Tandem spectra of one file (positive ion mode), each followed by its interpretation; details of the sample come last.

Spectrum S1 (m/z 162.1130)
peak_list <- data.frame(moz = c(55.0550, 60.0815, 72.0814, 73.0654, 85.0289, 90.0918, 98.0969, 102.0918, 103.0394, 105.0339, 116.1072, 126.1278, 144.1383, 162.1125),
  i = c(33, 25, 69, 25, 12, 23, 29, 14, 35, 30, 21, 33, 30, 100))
The ion is C7H16NO3+. Confidence 0.95. Observed at 30 s.
Peaks:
- 162.1125: C7H16NO3+ precursor
- 116.1072: C6H14NO+
- 103.0394: C4H7O3+
- 102.0918: C5H12NO+
- 98.0969: C6H12N+
- 90.0918: C4H12NO+
- 85.0289: C4H5O2+
- 73.0654: C4H9O+
- 72.0814: C4H10N+
- 60.0815: C3H10N+
- 55.0550: C4H7+

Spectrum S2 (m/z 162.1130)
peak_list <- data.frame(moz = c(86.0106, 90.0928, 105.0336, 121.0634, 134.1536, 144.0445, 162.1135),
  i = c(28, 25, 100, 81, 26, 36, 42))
Not annotated. Observed at 604 s.

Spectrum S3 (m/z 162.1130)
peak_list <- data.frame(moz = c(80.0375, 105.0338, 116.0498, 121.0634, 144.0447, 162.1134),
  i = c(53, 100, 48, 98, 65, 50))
Unassigned. Observed at 603 s.

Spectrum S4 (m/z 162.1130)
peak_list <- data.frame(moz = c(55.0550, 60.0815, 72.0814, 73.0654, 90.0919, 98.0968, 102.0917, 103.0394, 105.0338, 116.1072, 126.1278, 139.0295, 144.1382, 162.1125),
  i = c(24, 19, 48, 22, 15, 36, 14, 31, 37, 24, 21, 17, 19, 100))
The ion is C7H16NO3+. Confidence 0.93. Observed at 31 s.
Peaks:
- 162.1125: C7H16NO3+ precursor
- 116.1072: C6H14NO+
- 103.0394: C4H7O3+
- 102.0917: C5H12NO+
- 98.0968: C6H12N+
- 90.0919: C4H12NO+
- 73.0654: C4H9O+
- 72.0814: C4H10N+
- 60.0815: C3H10N+
- 55.0550: C4H7+

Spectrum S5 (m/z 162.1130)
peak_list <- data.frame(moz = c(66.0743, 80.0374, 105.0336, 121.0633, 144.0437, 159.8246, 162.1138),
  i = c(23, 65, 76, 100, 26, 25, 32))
Unknown. Observed at 634 s.

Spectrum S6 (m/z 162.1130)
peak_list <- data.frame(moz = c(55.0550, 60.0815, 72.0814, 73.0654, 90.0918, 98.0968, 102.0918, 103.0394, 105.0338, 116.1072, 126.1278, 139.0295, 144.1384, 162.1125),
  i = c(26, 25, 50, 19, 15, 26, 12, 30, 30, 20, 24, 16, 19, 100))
The ion is C7H16NO3+. Confidence 0.95. Observed at 30 s.
Peaks:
- 162.1125: C7H16NO3+ precursor
- 116.1072: C6H14NO+
- 103.0394: C4H7O3+
- 102.0918: C5H12NO+
- 98.0968: C6H12N+
- 90.0918: C4H12NO+
- 73.0654: C4H9O+
- 72.0814: C4H10N+
- 60.0815: C3H10N+
- 55.0550: C4H7+

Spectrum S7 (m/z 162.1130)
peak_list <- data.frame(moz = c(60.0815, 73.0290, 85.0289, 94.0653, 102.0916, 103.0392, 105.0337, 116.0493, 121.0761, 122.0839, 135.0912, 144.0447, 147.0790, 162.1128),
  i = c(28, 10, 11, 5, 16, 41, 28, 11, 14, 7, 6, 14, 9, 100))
The ion is C7H16NO3+. Confidence 0.96. Observed at 724 s.
Peaks:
- 162.1128: C7H16NO3+ precursor
- 103.0392: C4H7O3+
- 102.0916: C5H12NO+
- 94.0653: C6H8N+
- 85.0289: C4H5O2+
- 73.0290: C3H5O2+
- 60.0815: C3H10N+

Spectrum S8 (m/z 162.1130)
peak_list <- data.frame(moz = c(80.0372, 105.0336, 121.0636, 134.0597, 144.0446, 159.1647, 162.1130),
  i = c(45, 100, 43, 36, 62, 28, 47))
Not annotated. Observed at 599 s.

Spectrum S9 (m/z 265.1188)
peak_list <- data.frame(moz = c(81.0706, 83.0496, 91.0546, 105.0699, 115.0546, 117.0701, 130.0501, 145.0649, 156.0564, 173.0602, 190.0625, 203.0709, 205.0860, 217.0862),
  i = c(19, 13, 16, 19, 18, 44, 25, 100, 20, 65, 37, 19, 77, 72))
Ion C13H17N2O4+, likely [M+H]+ of C13H16N2O4; structure open. Confidence 0.73. Observed at 209 s.
Peaks:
- 205.0860: C12H13O3+
- 203.0709: C12H11O3+
- 190.0625: C11H10O3+•
- 173.0602: C11H9O2+
- 156.0564: C11H8O+•
- 145.0649: C10H9O+
- 130.0501: C5H8NO3+
- 117.0701: C9H9+
- 115.0546: C9H7+
- 105.0699: C8H9+
- 91.0546: C7H7+
- 83.0496: C5H7O+
- 81.0706: C6H9+

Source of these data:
Instrument: Q Exactive Plus
Run type: blank
Title: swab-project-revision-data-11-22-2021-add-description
